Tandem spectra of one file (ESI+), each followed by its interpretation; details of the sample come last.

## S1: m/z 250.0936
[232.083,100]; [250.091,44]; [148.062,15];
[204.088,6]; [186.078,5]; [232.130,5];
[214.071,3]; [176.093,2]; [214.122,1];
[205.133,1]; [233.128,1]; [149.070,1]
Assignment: C10H12N5O3+; most likely C10H11N5O3 as [M+H]+. No structure assigned. tR 0.9 min.
Peaks: 250.091: C10H12N5O3+ precursor; 232.083: C10H10N5O2+ (loss of H2O); 204.088: C9H10N5O+ (loss of CH2O2); 186.078: C9H8N5+ (loss of CH2O2 + H2O); 148.062: C6H6N5+
Possible structures for C10H11N5O3 [M+H]+ (probability): O=C(O)C(=CCNc1ncnc2nc[nH]c12)CO (in silico): 8%; 8,5'-Cyclo-2'-deoxyadenosine, Nc1ncnc2c1nc1n2C2CC(O)C(O2)C1O: 6%; other: 86%

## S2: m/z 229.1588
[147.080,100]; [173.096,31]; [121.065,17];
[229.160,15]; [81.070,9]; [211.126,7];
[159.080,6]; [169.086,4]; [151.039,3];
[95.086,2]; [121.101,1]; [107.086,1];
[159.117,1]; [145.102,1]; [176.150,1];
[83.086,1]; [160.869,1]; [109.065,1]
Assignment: Composition C16H21O+; not identified further. tR 10.1 min.
Peaks: 229.160: C16H21O+ precursor; 173.096: C12H13O+ (loss of C4H8); 159.080: C11H11O+ (loss of C5H10); 147.080: C10H11O+ (loss of C6H10); 121.065: C8H9O+; 81.070: C6H9+

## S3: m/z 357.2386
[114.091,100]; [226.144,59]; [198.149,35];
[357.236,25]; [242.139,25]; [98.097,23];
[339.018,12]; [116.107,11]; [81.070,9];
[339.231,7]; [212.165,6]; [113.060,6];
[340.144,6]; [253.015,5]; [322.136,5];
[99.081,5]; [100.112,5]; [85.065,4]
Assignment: C18H33N2O5+; most likely C18H32N2O5 as [M+H]+. No structure assigned. tR 4.6 min.
Peaks: 357.236: C18H33N2O5+ precursor; 242.139: C12H20NO4+; 226.144: C12H20NO3+; 212.165: C12H22NO2+; 198.149: C11H20NO2+; 116.107: C6H14NO+; 114.091: C6H12NO+; 113.060: C6H9O2+; 100.112: C6H14N+; 99.081: C6H11O+; 98.097: C6H12N+; 85.065: C5H9O+; 81.070: C6H9+
Possible structures for C18H32N2O5 [M+H]+ (probability): O=CCCCCCNC(=O)CCCCC(=O)NCCCCCC(=O)O (in silico): 17%; other: 83%

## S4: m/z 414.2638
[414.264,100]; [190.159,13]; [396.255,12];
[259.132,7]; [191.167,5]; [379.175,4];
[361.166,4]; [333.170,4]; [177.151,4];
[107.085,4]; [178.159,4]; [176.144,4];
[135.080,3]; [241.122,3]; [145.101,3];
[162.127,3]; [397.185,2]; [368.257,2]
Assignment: Composition C25H36NO4+; not identified further. tR 6.4 min.
Peaks: 414.264: C25H36NO4+ precursor; 396.255: C25H34NO3+ (loss of H2O); 368.257: C24H34NO2+ (loss of CH2O2); 259.132: C16H19O3+; 241.122: C16H17O2+; 191.167: C13H21N+•; 190.159: C13H20N+; 178.159: C12H20N+; 177.151: C12H19N+•; 176.144: C12H18N+; 162.127: C11H16N+; 145.101: C11H13+; 135.080: C9H11O+; 107.085: C8H11+

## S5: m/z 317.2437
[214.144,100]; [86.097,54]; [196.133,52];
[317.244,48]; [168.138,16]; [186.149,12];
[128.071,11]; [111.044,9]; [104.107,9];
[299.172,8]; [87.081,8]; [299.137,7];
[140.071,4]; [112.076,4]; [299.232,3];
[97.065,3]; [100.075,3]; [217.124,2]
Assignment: C16H33N2O4+; most likely C16H32N2O4 as [M+H]+. No structure assigned. Likely class: Fatty Acyls. tR 3.5 min.
Peaks: 317.244: C16H33N2O4+ precursor; 214.144: C11H20NO3+; 186.149: C10H20NO2+; 168.138: C10H18NO+; 128.071: C6H10NO2+; 111.044: C6H7O2+; 104.107: C5H14NO+; 87.081: C5H11O+; 86.097: C5H12N+
Possible structures for C16H32N2O4 [M+H]+ (probability): O=C(CCCCC(=O)NCCCCCO)NCCCCCO (in silico): 15%; other: 85%

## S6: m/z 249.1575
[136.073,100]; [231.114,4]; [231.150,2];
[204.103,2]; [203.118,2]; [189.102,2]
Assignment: Composition C12H22N2NaO2+; not identified further. tR 2.6 min.
Peaks: 136.073: C6H11NNaO+

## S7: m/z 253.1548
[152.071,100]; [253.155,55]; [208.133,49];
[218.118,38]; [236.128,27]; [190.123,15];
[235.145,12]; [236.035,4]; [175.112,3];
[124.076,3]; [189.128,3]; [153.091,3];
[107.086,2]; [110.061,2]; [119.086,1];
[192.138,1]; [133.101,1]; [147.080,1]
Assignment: Best ion formula, uncertain: C13H21N2O3+. tR 3.5 min.
Peaks: 253.155: C13H21N2O3+ precursor; 236.128: C13H18NO3+ (loss of NH3); 218.118: C13H16NO2+ (loss of H2O + NH3); 208.133: C12H18NO2+ (loss of CH3NO); 190.123: C12H16NO+ (loss of CH5NO2); 152.071: C8H10NO2+

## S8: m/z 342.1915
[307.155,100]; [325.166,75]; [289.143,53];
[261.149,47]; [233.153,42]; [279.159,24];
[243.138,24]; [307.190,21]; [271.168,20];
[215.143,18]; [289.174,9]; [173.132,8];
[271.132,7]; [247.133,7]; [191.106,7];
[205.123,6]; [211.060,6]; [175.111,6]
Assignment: C17H28NO6+; most likely C17H24O6 as [M+NH4]+. No structure assigned. tR 6.5 min.
Peaks: 307.155: C17H23O5+ (loss of H2O + NH3); 289.143: C17H21O4+ (loss of 2 H2O + NH3); 279.159: C16H23O4+ (loss of CH5NO2); 271.132: C17H19O3+ (loss of H9NO3); 261.149: C16H21O3+ (loss of CH7NO3); 247.133: C15H19O3+ (loss of C2H9NO3); 243.138: C16H19O2+ (loss of CH9NO4); 233.153: C15H21O2+; 215.143: C15H19O+; 211.060: C10H11O5+; 205.123: C13H17O2+; 191.106: C12H15O2+; 175.111: C12H15O+; 173.132: C13H17+

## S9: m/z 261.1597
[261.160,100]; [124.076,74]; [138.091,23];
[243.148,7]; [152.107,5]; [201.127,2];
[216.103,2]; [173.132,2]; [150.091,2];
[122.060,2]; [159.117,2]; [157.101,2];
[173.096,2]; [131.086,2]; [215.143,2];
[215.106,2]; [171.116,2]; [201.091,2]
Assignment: Composition C15H21N2O2+; not identified further. tR 4.9 min.
Peaks: 261.160: C15H21N2O2+ precursor; 243.148: C15H19N2O+ (loss of H2O); 152.107: C9H14NO+; 138.091: C8H12NO+; 124.076: C7H10NO+

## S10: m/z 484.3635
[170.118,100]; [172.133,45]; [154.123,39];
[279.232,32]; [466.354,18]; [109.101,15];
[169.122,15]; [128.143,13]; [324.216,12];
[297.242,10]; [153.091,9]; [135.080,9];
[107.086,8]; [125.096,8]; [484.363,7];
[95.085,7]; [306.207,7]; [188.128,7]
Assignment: C27H50NO6+; most likely C27H49NO6 as [M+H]+. No structure assigned. tR 9.9 min.
Peaks: 484.363: C27H50NO6+ precursor; 466.354: C27H48NO5+ (loss of H2O); 324.216: C18H30NO4+; 297.242: C18H33O3+; 279.232: C18H31O2+; 188.128: C9H18NO3+; 172.133: C9H18NO2+; 170.118: C9H16NO2+; 169.122: C10H17O2+; 154.123: C9H16NO+; 153.091: C9H13O2+; 135.080: C9H11O+; 128.143: C8H18N+; 125.096: C8H13O+; 109.101: C8H13+; 107.086: C8H11+; 95.085: C7H11+

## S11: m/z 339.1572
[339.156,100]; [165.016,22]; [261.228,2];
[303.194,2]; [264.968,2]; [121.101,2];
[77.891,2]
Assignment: C19H24NaO4+; most likely C19H24O4 as [M+Na]+. No structure assigned. This ion alone may not settle the call. tR 9.5 min.
Peaks: 339.156: C19H24NaO4+ precursor; 165.016: C6H6NaO4+; 121.101: C9H13+

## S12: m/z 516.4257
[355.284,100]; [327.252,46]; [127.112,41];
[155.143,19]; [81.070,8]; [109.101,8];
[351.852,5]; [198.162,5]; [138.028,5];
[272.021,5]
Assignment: C29H58NO6+; most likely C29H54O6 as [M+NH4]+. No structure assigned. Likely class: Glycerolipids. tR 11.2 min.
Peaks: 355.284: C21H39O4+; 327.252: C19H35O4+; 155.143: C10H19O+; 127.112: C8H15O+; 109.101: C8H13+; 81.070: C6H9+

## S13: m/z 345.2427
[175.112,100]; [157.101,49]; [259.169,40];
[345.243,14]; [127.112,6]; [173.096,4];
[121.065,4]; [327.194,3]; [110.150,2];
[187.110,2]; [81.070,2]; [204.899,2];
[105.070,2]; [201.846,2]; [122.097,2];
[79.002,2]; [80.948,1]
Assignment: Composition C22H33O3+; not identified further. tR 9.8 min.
Peaks: 345.243: C22H33O3+ precursor; 259.169: C17H23O2+ (loss of C5H10O); 175.112: C12H15O+; 157.101: C12H13+; 127.112: C8H15O+

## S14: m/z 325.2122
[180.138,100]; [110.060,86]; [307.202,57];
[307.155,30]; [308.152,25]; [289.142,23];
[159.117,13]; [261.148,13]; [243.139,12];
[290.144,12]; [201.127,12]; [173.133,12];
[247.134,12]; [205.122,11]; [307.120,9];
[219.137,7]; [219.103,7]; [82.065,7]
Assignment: Best ion formula, uncertain: C17H29N2O4+. tR 5.4 min.
Peaks: 307.202: C17H27N2O3+ (loss of H2O); 261.148: C16H21O3+ (loss of CH8N2O); 247.134: C15H19O3+ (loss of C2H10N2O); 243.139: C16H19O2+ (loss of CH10N2O2); 219.137: C14H19O2+; 205.122: C13H17O2+; 201.127: C14H17O+; 180.138: C11H18NO+; 173.133: C13H17+; 159.117: C12H15+; 110.060: C6H8NO+; 82.065: C5H8N+

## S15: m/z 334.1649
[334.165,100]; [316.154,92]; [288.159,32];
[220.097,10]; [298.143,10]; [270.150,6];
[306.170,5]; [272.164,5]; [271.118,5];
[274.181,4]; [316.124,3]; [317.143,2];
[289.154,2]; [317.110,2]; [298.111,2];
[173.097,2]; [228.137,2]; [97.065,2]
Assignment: Composition C18H24NO5+; not identified further. tR 4.6 min.
Peaks: 334.165: C18H24NO5+ precursor; 316.154: C18H22NO4+ (loss of H2O); 306.170: C17H24NO4+ (loss of CO); 298.143: C18H20NO3+ (loss of 2 H2O); 288.159: C17H22NO3+ (loss of CH2O2); 272.164: C17H22NO2+ (loss of CH2O3); 220.097: C12H14NO3+

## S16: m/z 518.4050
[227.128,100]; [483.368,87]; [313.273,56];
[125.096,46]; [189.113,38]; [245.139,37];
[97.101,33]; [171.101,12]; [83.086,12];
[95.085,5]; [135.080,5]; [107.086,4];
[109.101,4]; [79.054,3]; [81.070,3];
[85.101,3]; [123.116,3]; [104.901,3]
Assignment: Composition C28H56NO7+; not identified further. Likely class: Glycerolipids. tR 11.4 min.
Peaks: 483.368: C28H51O6+ (loss of H2O + NH3); 313.273: C19H37O3+; 245.139: C12H21O5+; 227.128: C12H19O4+; 189.113: C9H17O4+; 171.101: C9H15O3+; 135.080: C9H11O+; 125.096: C8H13O+; 107.086: C8H11+; 97.101: C7H13+; 95.085: C7H11+; 83.086: C6H11+

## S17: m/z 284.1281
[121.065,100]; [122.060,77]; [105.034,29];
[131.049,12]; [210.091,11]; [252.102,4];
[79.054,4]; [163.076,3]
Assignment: C17H18NO3+; most likely C17H17NO3 as [M+H]+. No structure assigned. Likely class: Benzene and substituted derivatives. tR 8.2 min.
Peaks: 252.102: C16H14NO2+ (loss of CH4O); 210.091: C14H12NO+ (loss of C3H6O2); 131.049: C9H7O+; 122.060: C7H8NO+; 121.065: C8H9O+; 105.034: C7H5O+; 79.054: C6H7+
Possible structures for C17H17NO3 [M+H]+ (probability): methyl 3-benzamido-3-phenylpropanoate, COC(=O)CC(NC(=O)c1ccccc1)c1ccccc1 (in silico): 23%; other: 77%

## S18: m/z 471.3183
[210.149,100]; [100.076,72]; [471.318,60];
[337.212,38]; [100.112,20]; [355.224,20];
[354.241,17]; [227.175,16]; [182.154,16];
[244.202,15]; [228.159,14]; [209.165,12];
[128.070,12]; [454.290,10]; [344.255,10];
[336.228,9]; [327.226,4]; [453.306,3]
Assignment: C23H43N4O6+; most likely C23H42N4O6 as [M+H]+. No structure assigned. tR 4.1 min.
Peaks: 471.318: C23H43N4O6+ precursor; 454.290: C23H40N3O6+ (loss of NH3); 355.224: C18H31N2O5+; 344.255: C17H34N3O4+; 337.212: C18H29N2O4+; 336.228: C18H30N3O3+; 244.202: C12H26N3O2+; 228.159: C12H22NO3+; 227.175: C12H23N2O2+; 210.149: C12H20NO2+; 209.165: C12H21N2O+; 182.154: C11H20NO+; 128.070: C6H10NO2+; 100.112: C6H14N+; 100.076: C5H10NO+

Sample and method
Source given for the study: environmental samples
Instrument: Q Exactive
Method: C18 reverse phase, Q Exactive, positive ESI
Extract: solid phase extraction (PPL), methanol
Material: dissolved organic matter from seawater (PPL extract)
Dataset: Lab ETNP 2017 and 2018
Keywords: DOM, marine metabolomes
